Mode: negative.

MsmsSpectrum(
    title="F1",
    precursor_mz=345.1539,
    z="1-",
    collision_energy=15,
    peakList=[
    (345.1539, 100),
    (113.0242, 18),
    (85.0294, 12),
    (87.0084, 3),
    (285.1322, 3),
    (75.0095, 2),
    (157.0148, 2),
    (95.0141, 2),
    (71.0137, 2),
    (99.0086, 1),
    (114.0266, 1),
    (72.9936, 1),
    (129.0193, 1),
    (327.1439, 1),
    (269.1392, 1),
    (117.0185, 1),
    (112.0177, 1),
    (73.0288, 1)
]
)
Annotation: Composition C16H25O8-; not identified further. RT = 271 s.
Annotated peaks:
  m/z 345.1539 C16H25O8- precursor
  m/z 327.1439 C16H23O7- loss of H2O
  m/z 285.1322 C14H21O6- loss of C2H4O2
  m/z 269.1392 C14H21O5- loss of C2H4O3
  m/z 157.0148 C6H5O5-
  m/z 129.0193 C5H5O4-
  m/z 117.0185 C4H5O4-
  m/z 113.0242 C5H5O3-
  m/z 99.0086 C4H3O3-
  m/z 95.0141 C5H3O2-
  m/z 87.0084 C3H3O3-
  m/z 85.0294 C4H5O2-
  m/z 75.0095 C2H3O3-
  m/z 73.0288 C3H5O2-
  m/z 72.9936 C2HO3-
  m/z 71.0137 C3H3O2-

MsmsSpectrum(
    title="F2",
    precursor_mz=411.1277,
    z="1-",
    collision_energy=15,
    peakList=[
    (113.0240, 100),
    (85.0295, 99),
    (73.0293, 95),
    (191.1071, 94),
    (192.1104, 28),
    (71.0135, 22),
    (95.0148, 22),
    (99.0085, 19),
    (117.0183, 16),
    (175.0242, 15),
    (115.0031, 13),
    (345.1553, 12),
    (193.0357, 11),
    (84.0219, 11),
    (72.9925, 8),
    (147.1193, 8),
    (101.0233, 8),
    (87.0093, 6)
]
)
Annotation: Likely formula C19H24O10 ([M-H]-, ion C19H23O10-). RT = 282 s.
Annotated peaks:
  m/z 193.0357 C6H9O7-
  m/z 191.1071 C12H15O2-
  m/z 175.0242 C6H7O6-
  m/z 147.1193 C11H15-
  m/z 117.0183 C4H5O4-
  m/z 115.0031 C4H3O4-
  m/z 113.0240 C5H5O3-
  m/z 101.0233 C4H5O3-
  m/z 99.0085 C4H3O3-
  m/z 95.0148 C5H3O2-
  m/z 87.0093 C3H3O3-
  m/z 85.0295 C4H5O2-
  m/z 73.0293 C3H5O2-
  m/z 72.9925 C2HO3-
  m/z 71.0135 C3H3O2-
Possible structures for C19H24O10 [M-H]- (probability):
  CC(Cc1ccc(C(C)C(=O)OC2OC(C(=O)O)C(O)C(O)C2O)cc1)C(=O)O, p=19%
  none of these, p=81%

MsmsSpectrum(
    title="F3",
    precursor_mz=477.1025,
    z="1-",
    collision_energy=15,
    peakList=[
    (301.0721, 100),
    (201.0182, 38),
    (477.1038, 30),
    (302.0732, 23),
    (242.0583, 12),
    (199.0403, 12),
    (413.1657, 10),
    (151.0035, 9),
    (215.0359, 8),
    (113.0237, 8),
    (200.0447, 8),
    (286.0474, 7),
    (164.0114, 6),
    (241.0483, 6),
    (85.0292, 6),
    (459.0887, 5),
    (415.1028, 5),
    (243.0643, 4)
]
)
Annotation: Likely formula C22H22O12 ([M-H]-, ion C22H21O12-). RT = 316 s.
Annotated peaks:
  m/z 477.1038 C22H21O12- precursor
  m/z 415.1028 C21H19O9- loss of CH2O3
  m/z 301.0721 C16H13O6-
  m/z 215.0359 C12H7O4-
  m/z 199.0403 C12H7O3-
  m/z 113.0237 C5H5O3-
  m/z 85.0292 C4H5O2-
Possible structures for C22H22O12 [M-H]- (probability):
  Hesperetin 7-O-glucuronide, COc1ccc(C2CC(=O)c3c(O)cc(OC4OC(C(=O)O)C(O)C(O)C4O)cc3O2)cc1O, p=10%
  none of these, p=90%

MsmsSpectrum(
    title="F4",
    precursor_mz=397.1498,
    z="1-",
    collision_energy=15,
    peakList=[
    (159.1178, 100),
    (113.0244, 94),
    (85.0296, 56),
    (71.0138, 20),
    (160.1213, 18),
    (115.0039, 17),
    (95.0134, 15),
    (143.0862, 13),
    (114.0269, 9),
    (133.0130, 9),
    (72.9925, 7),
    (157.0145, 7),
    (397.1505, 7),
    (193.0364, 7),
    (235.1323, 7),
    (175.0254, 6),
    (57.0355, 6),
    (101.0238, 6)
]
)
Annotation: Likely formula C19H26O9 ([M-H]-, ion C19H25O9-). RT = 343 s.
Annotated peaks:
  m/z 397.1505 C19H25O9- precursor
  m/z 235.1323 C14H19O3-
  m/z 193.0364 C6H9O7-
  m/z 175.0254 C6H7O6-
  m/z 159.1178 C12H15-
  m/z 157.0145 C6H5O5-
  m/z 143.0862 C11H11-
  m/z 133.0130 C4H5O5-
  m/z 115.0039 C4H3O4-
  m/z 113.0244 C5H5O3-
  m/z 101.0238 C4H5O3-
  m/z 95.0134 C5H3O2-
  m/z 85.0296 C4H5O2-
  m/z 72.9925 C2HO3-
  m/z 71.0138 C3H3O2-
  m/z 57.0355 C3H5O-

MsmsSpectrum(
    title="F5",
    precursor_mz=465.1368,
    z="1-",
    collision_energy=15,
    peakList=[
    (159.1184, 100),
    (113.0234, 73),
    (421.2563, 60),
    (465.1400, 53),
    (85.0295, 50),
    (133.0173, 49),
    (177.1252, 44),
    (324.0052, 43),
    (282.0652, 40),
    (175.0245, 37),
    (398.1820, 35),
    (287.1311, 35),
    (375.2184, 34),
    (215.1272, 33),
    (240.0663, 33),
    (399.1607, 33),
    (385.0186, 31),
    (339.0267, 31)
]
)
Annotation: Likely formula C19H26O9 ([M-H+HCOONa]-, ion C20H26NaO11-). This ion alone may not settle the call. RT = 353 s.
Annotated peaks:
  m/z 465.1400 C20H26NaO11- precursor
  m/z 287.1311 C17H19O4-
  m/z 177.1252 C10H18NaO-
  m/z 175.0245 C6H7O6-
  m/z 159.1184 C12H15-
  m/z 85.0295 C4H5O2-

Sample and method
MS platform: Waters SYNAPT G2-S
